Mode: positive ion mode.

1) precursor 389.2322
+++ [above 30% of base peak]: 163.0376 [C9H7O3+] 181.0488 [C9H9O4+] 376.2597
++ [10-30%]: 131.0835 [C10H11+] 132.0428 133.0264 [C8H5O2+] 145.1004 [C11H13+] 150.0523 164.0416 231.1373 [C15H19O2+] 302.1837 [C19H26O3+•] 371.2204 [C23H31O4+ (loss of H2O)]
+ [below 10%]: 106.0634 161.0579 [C10H9O2+] 189.1617 [C14H21+] 191.1779 [C14H23+] 209.1278 292.2003
Assignment: Ion C23H33O5+, likely [M+H]+ of C23H32O5; structure open. Eluted at 4.4 min.
Ranked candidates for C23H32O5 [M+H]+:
- Mer-NF5003E, CC1CCC2C(C)(C)C(O)CCC2(C)C12Cc1c(O)cc(CO)c(C=O)c1O2: 0.10
- Myrothecisin D, CC1CCC2C(=CCC(O)C2(C)C)C1(C)Cc1c(O)cc(CO)c(C=O)c1O: 0.09
- CC1CCC2C(C)(C)C(O)CCC2(C)C12Cc1c(cc(CO)c(C=O)c1O)O2: 0.09
- not listed: 0.72

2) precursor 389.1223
+++ [above 30% of base peak]: 291.0482 [C14H11O7+ (loss of C6H10O)] 319.0442 [C15H11O8+ (loss of C5H10)] 321.0594 [C15H13O8+ (loss of C5H8)] 343.1166 [C19H19O6+ (loss of CH2O2)] 389.1222 [C20H21O8+ precursor]
++ [10-30%]: 263.0527 [C13H11O6+] 275.0541 [C14H11O6+] 276.0287 292.0536 301.0315 [C15H9O7+ (loss of C5H12O)] 306.0389 320.0497 328.0585 371.1138
+ [below 10%]: 248.0322 313.0729 329.0653 [C17H13O7+ (loss of C3H8O)] 344.1198
Assignment: Ion C20H21O8+, likely [M+H]+ of C20H20O8; structure open. Eluted at 4.7 min.
Ranked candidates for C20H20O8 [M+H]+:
- peniciherqueinone, COc1c(O)c2c3c(c1O)C(=O)C1(O)C(=C3C(C)=C(O)C2=O)OC(C)C1(C)C: 0.30
- COc1c(O)c2c3c(c1O)C(=O)C1(O)OC(C)C(C)(C)C1=C3C(C)=C(O)C2=O: 0.08
- not listed: 0.62

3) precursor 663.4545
+++ [above 30% of base peak]: 439.2022 [C26H32O4P+] 495.2656 [C30H40O4P+] 551.3284 607.3920
++ [10-30%]: 496.2683 552.3312 608.3951 663.4601
+ [below 10%]: 123.0394 181.0806 209.0794 211.0902 329.1504 383.1411 387.2037 440.2047 497.2735 553.3328
Assignment: [M+H]+, C42H63O4P, CC(C)(C)c1ccc(OP(=O)(Oc2ccc(C(C)(C)C)cc2C(C)(C)C)Oc2ccc(C(C)(C)C)cc2C(C)(C)C)c(C(C)(C)C)c1, Tris(2,4-di-tert-butylphenyl)phosphate [level 2]. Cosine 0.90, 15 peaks. Eluted at 8.7 min.

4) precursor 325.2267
+++ [above 30% of base peak]: 176.1066 [C11H14NO+] 281.1641 [C18H21N2O+ (loss of C3H8)]
++ [10-30%]: 282.1677 325.2256 [C21H29N2O+ precursor]
+ [below 10%]: 93.0680 95.0474 95.0857 [C7H11+] 109.1028 121.0998 123.0790 137.0961 [C9H13O+] 148.0736 237.1085 253.1292 265.1058 283.1661 296.1851 297.1955
Assignment: Ion formula C21H29N2O+; adduct and structure open. Class: Benzene and substituted derivatives. Eluted at 5.2 min.

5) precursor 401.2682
+++ [above 30% of base peak]: 157.0996 [C12H13+] 159.1152 [C12H15+] 171.1149 [C13H15+] 173.1310 [C13H17+] 309.2217 365.2477 383.2591
++ [10-30%]: 145.1009 [C11H13+] 185.1299 201.1627 [C15H21+] 213.1252 [C15H17O+] 231.1359 [C15H19O2+] 245.1534 [C16H21O2+] 247.1679 [C16H23O2+] 291.2098 [C22H27+] 292.2156 [C22H28+•] 337.2533 401.2697 [C25H37O4+ precursor]
Assignment: Ion formula C25H37O4+; adduct and structure open. Eluted at 4.9 min.

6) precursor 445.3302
+++ [above 30% of base peak]: 298.2285 [C21H30O+•] 391.2988 [C28H39O+ (loss of 3 H2O)] 392.3044 443.3333
++ [10-30%]: 95.0830 109.1023 123.0411 123.0784 123.1167 [C9H15+] 135.1138 173.0943 [C12H13O+] 265.1593 267.1737 299.2337 409.3088 [C28H41O2+ (loss of 2 H2O)] 425.3070 426.3108
+ [below 10%]: 121.1004 [C9H13+]
Assignment: Ion formula C28H45O4+; adduct and structure open. Class: Steroids and steroid derivatives. Eluted at 5.5 min.

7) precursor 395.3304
+++ [above 30% of base peak]: 143.0851 [C11H11+] 145.0999 [C11H13+] 157.0996 [C12H13+] 159.1153 [C12H15+] 171.1153 [C13H15+] 183.1160 [C14H15+] 185.1314 [C14H17+] 197.1321 [C15H17+] 199.1470 [C15H19+] 209.1313 [C16H17+] 211.1475 [C16H19+] 213.1620 [C16H21+] 223.1463 [C17H19+] 249.1620 250.1696 [C19H22+•] 251.1786 [C19H23+] 253.1948 [C19H25+] 375.3032
Assignment: Ion formula C28H43O+; adduct and structure open. Class: Steroids and steroid derivatives. Eluted at 6.6 min.
Ranked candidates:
- Cerevisterol, CC(C)C(C)C=CC(C)C1CCC2C3=CC(O)C4(O)CC(O)CCC4(C)C3CCC21C as [M+H-2H2O]+: 0.16
- ergosta-5,7,22,24(28)-tetraen-3beta-ol, C=C(C=CC(C)C1CCC2C3=CC=C4CC(O)CCC4(C)C3CCC21C)C(C)C as [M+H]+: 0.14
- 2beta,3beta,12alpha-trihydroxyergosta-7,22-diene, CC(C)C(C)C=CC(C)C1CCC2C3=CCC4CC(O)C(O)CC4(C)C3CC(O)C21C as [M+H-2H2O]+: 0.06
- not listed: 0.64

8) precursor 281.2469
+++ [above 30% of base peak]: 81.0696 [C6H9+] 83.0836 91.0530 [C7H7+] 93.0679 95.0838 [C7H11+] 97.1002 [C7H13+] 105.0681 [C8H9+] 107.0854 [C8H11+] 109.0996 [C8H13+] 119.0844 [C9H11+] 121.1003 [C9H13+] 123.0788 [C8H11O+] 133.1006 [C10H13+] 135.1154 [C10H15+] 147.1160 [C11H15+] 149.1322 [C11H17+] 161.1316 175.1482
Assignment: Ion formula C18H33O2+; adduct and structure open. Class: Fatty Acyls. Eluted at 6.1 min.

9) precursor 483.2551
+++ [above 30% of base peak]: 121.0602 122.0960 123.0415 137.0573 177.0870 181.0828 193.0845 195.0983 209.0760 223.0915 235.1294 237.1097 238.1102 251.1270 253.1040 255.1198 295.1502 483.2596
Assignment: Unassigned. Eluted at 8.8 min.

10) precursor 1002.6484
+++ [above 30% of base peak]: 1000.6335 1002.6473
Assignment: Unknown. Eluted at 7.4 min.

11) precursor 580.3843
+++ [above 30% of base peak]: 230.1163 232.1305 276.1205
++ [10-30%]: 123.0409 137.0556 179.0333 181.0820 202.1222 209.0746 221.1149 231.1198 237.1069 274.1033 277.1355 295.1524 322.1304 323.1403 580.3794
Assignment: No confident match or formula. Eluted at 6.3 min.

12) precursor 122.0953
+++ [above 30% of base peak]: 106.0646 [C7H8N+ (loss of CH4)] 122.0950 [C8H12N+ precursor]
++ [10-30%]: 105.0436 107.0713 [C7H9N+•] 120.0799
+ [below 10%]: 77.0387 [C6H5+ (loss of C2H7N)] 79.0535 [C6H7+ (loss of C2H5N)] 80.0502 92.0511 94.0630 95.0489 108.0753
Assignment: Ion C8H12N+, likely [M+H]+ of C8H11N; structure open. Eluted at 9.0 min.
Ranked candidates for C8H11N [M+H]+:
- 2,4,6-Trimethylpyridine, Cc1cc(C)nc(C)c1: 0.21
- 3,5-Xylidine, Cc1cc(C)cc(N)c1: 0.04
- 2,3-Xylidine, Cc1cccc(N)c1C: 0.03
- 2,4-Dimethylaniline, Cc1ccc(N)c(C)c1: 0.03
- not listed: 0.69

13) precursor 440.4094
+++ [above 30% of base peak]: 283.2625 [C18H35O2+] 340.3204 [C21H42NO2+] 440.4095 [C27H54NO3+ precursor]
++ [10-30%]: 102.0902 [C5H12NO+] 284.2658 300.2885 [C18H38NO2+] 341.3246
+ [below 10%]: 81.0687 85.0631 [C5H9O+] 95.0841 [C7H11+] 109.0992 121.1001 [C9H13+] 123.0396 123.1154 [C9H15+] 135.1149 301.2918 342.3232 389.3412
Assignment: Ion C27H54NO3+, likely [M+H]+ of C27H53NO3; structure open. Eluted at 5.2 min.
Ranked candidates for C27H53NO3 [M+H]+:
- CCCCCCCCCCCCCCCC(=O)OCCN1C(C)(C)CC(O)CC1(C)C (in silico): 0.20
- not listed: 0.80

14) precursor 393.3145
+++ [above 30% of base peak]: 157.0994 [C12H13+] 195.1150 [C15H15+] 207.1169 209.1323 [C16H17+] 211.1487 235.1460 [C18H19+] 249.1622 [C19H21+] 250.1703 [C19H22+•] 251.1783 [C19H23+] 375.3032 [C28H39+ (loss of H2O)]
++ [10-30%]: 69.0694 [C5H9+] 81.0692 [C6H9+] 193.0984 223.1472 [C17H19+] 239.1434 267.1732 [C19H23O+] 268.1819 [C19H24O+•] 391.2936
Assignment: Tentative composition C28H41O+. Eluted at 6.5 min.

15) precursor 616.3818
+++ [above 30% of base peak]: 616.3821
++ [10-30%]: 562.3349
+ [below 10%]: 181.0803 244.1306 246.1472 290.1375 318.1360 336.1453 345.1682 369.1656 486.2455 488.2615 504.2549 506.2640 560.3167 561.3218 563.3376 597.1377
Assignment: No confident match or formula. Eluted at 6.4 min.

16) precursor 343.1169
+++ [above 30% of base peak]: 287.0546 [C15H11O6+ (loss of C4H8)] 343.1174 [C19H19O6+ precursor]
++ [10-30%]: 301.0699 [C16H13O6+ (loss of C3H6)]
+ [below 10%]: 213.0542 233.0435 [C12H9O5+] 259.0587 [C14H11O5+ (loss of C5H8O)] 275.0533 [C14H11O6+ (loss of C5H8)] 288.0579 302.0747
Assignment: Ion formula C19H19O6+; adduct and structure open. Eluted at 4.8 min.

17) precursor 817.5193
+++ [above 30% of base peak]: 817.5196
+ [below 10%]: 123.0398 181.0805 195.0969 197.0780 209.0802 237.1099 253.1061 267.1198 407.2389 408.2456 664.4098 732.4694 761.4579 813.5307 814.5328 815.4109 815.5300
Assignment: Not annotated. Eluted at 6.7 min.

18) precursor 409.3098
+++ [above 30% of base peak]: 284.1750 [C19H24O2+•] 285.1843 [C19H25O2+] 409.3088 [C28H41O2+ precursor]
++ [10-30%]: 187.1106 [C13H15O+] 227.1425 [C16H19O+] 267.1744 286.1862 407.2412
+ [below 10%]: 121.0994 [C9H13+] 163.1470 [C12H19+] 173.0953 [C12H13O+] 183.1150 [C14H15+] 223.1470 [C17H19+] 225.1264 [C16H17O+] 239.1791 [C18H23+] 251.1411 [C18H19O+] 325.2169 391.2992 [C28H39O+ (loss of H2O)]
Assignment: Ion formula C28H41O2+; adduct and structure open. Eluted at 5.9 min.

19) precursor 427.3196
+++ [above 30% of base peak]: 133.0996 [C10H13+] 285.1833 [C19H25O2+] 409.3095 [C28H41O2+ (loss of H2O)] 427.3200 [C28H43O3+ precursor]
++ [10-30%]: 161.0945 [C11H13O+] 173.0934 191.1044 [C12H15O2+] 267.1725 [C19H23O+] 286.1872 303.1948 [C19H27O3+] 380.3875 410.3113
+ [below 10%]: 161.1317 [C12H17+] 163.1480 [C12H19+] 227.1406 [C16H19O+] 284.1760 339.2326 425.4445
Assignment: Ion formula C28H43O3+; adduct and structure open. Eluted at 5.9 min.

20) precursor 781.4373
+++ [above 30% of base peak]: 205.0698 [C8H13O6+] 253.1943 [C19H25+] 763.4269
++ [10-30%]: 85.0282 [C4H5O2+] 127.0373 [C6H7O3+] 129.0529 [C6H9O3+] 147.0638 [C6H11O4+] 157.1006 [C12H13+] 169.0487 [C8H9O4+] 187.0585 [C8H11O5+] 254.1983 271.2054 [C19H27O+] 395.2927 [C27H39O2+] 621.3269 705.3876 764.4304 781.4380 [C41H65O14+ precursor]
+ [below 10%]: 147.1148 [C11H15+]
Assignment: Ion C41H65O14+, likely [M+H]+ of C41H64O14; structure open. Class: Steroids and steroid derivatives. Eluted at 4.5 min.

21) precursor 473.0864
+++ [above 30% of base peak]: 415.0814 427.0806 [C25H15O7+ (loss of CH2O2)] 428.0847 455.0756 [C26H15O8+ (loss of H2O)] 473.0864 [C26H17O9+ precursor]
++ [10-30%]: 399.0843 [C24H15O6+ (loss of C2H2O3)] 416.0862 425.0657 437.0650 456.0786
+ [below 10%]: 267.0630 [C16H11O4+] 381.0768 387.0870 400.0869 409.0698 [C25H13O6+ (loss of CH2O2 + H2O)] 411.0859 [C25H15O6+ (loss of CH2O3)] 426.0693 457.0804
Assignment: Ion C26H17O9+, likely [M+H]+ of C26H16O9; structure open. Eluted at 4.5 min.
Ranked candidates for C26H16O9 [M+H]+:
- Neoclauxin, Cc1cc(O)c2c3c1C(=O)C1C4=C(C(=O)c5coc(=O)c6c(O)cc(C)c4c56)C3(COC2=O)C1O: 0.30
- not listed: 0.70

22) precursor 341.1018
+++ [above 30% of base peak]: 257.0439 [C14H9O5+ (loss of C5H8O)] 313.1074 326.0781 [C18H14O6+•] 341.1026 [C19H17O6+ precursor]
++ [10-30%]: 258.0466 271.0591 [C15H11O5+ (loss of C4H6O)] 287.0544 [C15H11O6+ (loss of C4H6)] 301.0698 [C16H13O6+ (loss of C3H4)] 314.1116 327.0811
+ [below 10%]: 229.0484 [C13H9O4+] 259.0574 [C14H11O5+ (loss of C5H6O)] 272.0642 283.0580 288.0576 298.0823 299.0536 328.0836
Assignment: Ion formula C19H17O6+; adduct and structure open. Eluted at 4.7 min.

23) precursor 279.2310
+++ [above 30% of base peak]: 81.0686 [C6H9+] 95.0843 [C7H11+] 109.0999 [C8H13+]
++ [10-30%]: 67.0533 [C5H7+] 79.0534 [C6H7+] 91.0536 [C7H7+] 93.0683 [C7H9+] 107.0844 [C8H11+] 123.1154 [C9H15+] 131.0842 [C10H11+] 135.1151 [C10H15+] 137.1313 [C10H17+] 149.1304 [C11H17+] 159.1151 173.1315
+ [below 10%]: 117.0683 [C9H9+] 121.1001 [C9H13+] 279.2313 [C18H31O2+ precursor]
Assignment: C18H30O2, seen as [M+H]+: FA 18:3. Eluted at 5.1 min.

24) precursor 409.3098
+++ [above 30% of base peak]: 266.1660 [C19H22O+•] 267.1734 [C19H23O+] 391.2999
++ [10-30%]: 268.1763 392.3024
+ [below 10%]: 107.0836 163.1467 [C12H19+] 173.0958 [C12H13O+] 187.1105 [C13H15O+] 199.1100 211.1455 227.1419 [C16H19O+] 239.1382 251.1429 [C18H19O+] 253.1575 265.1578 [C19H21O+] 280.1821 321.2192
Assignment: Ion formula C28H41O2+; adduct and structure open. Eluted at 6.8 min.
Ranked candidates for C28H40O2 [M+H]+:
- CC(C)C(C)C=CC(C)C1CCC2=C3C=CC4=CC(=O)CCC4(C)C3(O)CCC21C: 0.10
- CC(C)C(C)C=CC(C)C1CC(O)C2C3=C(CCC12C)C1(C)CCC=CC1=CC3=O (in silico): 0.04
- CC(C)C(C)C=CC(C)C1CCC2(O)C3=CC=C4CC(=O)CCC4(C)C3=CCC12C (in silico): 0.03
- not listed: 0.83

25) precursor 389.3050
+++ [above 30% of base peak]: 111.0789 [C7H11O+] 255.2102 [C19H27+]
++ [10-30%]: 112.0817 147.1151 [C11H15+] 159.1145 199.1454 [C15H19+] 273.2205 [C19H29O+] 353.2821 [C25H37O+ (loss of 2 H2O)] 371.2951
+ [below 10%]: 121.0997 [C9H13+] 135.1161 [C10H15+] 145.0985 173.1319 [C13H17+] 187.1117 187.1469 [C14H19+] 213.1591 215.1064 249.1623
Assignment: Tentative composition C25H41O3+. Eluted at 5.3 min.

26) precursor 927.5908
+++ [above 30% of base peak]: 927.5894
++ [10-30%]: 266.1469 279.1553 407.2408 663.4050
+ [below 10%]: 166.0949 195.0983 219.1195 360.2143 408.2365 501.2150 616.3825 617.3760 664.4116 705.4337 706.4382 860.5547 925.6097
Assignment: No annotation. Eluted at 6.9 min.

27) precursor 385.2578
+++ [above 30% of base peak]: 109.0635 [C7H9O+] 153.0541 [C8H9O3+] 181.0484 [C9H9O4+]
++ [10-30%]: 97.0637 [C6H9O+] 123.0412 123.0794 [C8H11O+] 125.0585 [C7H9O2+] 137.0583 [C8H9O2+] 182.0502 183.0614 255.1196 [C13H19O5+]
+ [below 10%]: 81.0695 [C6H9+] 109.0987 110.0658 121.0643 [C8H9O+] 142.1208 195.0992 [C11H15O3+] 295.1500
Assignment: Ion C21H37O6+, likely [M+H]+ of C21H36O6; structure open. Eluted at 6.0 min.
Ranked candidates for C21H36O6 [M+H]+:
- tributyl cyclohexane-1,2,3-tricarboxylate, CCCCOC(=O)C1CCCC(C(=O)OCCCC)C1C(=O)OCCCC: 0.11
- tributyl cyclohexane-1,2,4-tricarboxylate, CCCCOC(=O)C1CCC(C(=O)OCCCC)C(C(=O)OCCCC)C1: 0.07
- tributyl cyclohexane-1,3,5-tricarboxylate, CCCCOC(=O)C1CC(C(=O)OCCCC)CC(C(=O)OCCCC)C1: 0.04
- tris(2-methylpropyl) cyclohexane-1,2,3-tricarboxylate, CC(C)COC(=O)C1CCCC(C(=O)OCC(C)C)C1C(=O)OCC(C)C: 0.03
- not listed: 0.75

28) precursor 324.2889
+++ [above 30% of base peak]: 81.0688 [C6H9+] 95.0840 [C7H11+] 109.0993 306.2786 [C20H36NO+ (loss of H2O)] 307.2645
++ [10-30%]: 62.0598 [C2H8NO+] 67.0532 [C5H7+] 69.0692 [C5H9+] 79.0533 [C6H7+] 91.0529 [C7H7+] 93.0691 [C7H9+] 107.0841 [C8H11+] 119.0838 [C9H11+] 121.1002 [C9H13+] 123.1149 [C9H15+] 133.0984 135.1139 147.1143
Assignment: Ion formula C20H38NO2+; adduct and structure open. Eluted at 5.5 min.

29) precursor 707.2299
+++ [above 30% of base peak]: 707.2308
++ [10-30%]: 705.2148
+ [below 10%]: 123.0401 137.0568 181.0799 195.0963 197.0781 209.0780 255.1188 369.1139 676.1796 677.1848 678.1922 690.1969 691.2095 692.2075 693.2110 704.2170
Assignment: No annotation. Eluted at 7.2 min.

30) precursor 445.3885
+++ [above 30% of base peak]: 81.0696 [C6H9+] 95.0841 [C7H11+] 109.0999 [C8H13+] 123.1157 [C9H15+] 373.3462 [C26H45O+ (loss of H8O4)] 391.3567 [C26H47O2+ (loss of 3 H2O)] 443.2975
++ [10-30%]: 83.0849 [C6H11+] 97.0998 [C7H13+] 107.0830 121.0995 [C9H13+] 133.0992 [C10H13+] 135.1144 137.1315 [C10H17+] 149.1306 [C11H17+] 165.1641 175.0739 392.3600
Assignment: Ion C26H53O5+, likely [M+H]+ of C26H52O5; structure open. Eluted at 5.4 min.

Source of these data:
Species: Talaromyces pinophilus
MS platform: impact HD
Study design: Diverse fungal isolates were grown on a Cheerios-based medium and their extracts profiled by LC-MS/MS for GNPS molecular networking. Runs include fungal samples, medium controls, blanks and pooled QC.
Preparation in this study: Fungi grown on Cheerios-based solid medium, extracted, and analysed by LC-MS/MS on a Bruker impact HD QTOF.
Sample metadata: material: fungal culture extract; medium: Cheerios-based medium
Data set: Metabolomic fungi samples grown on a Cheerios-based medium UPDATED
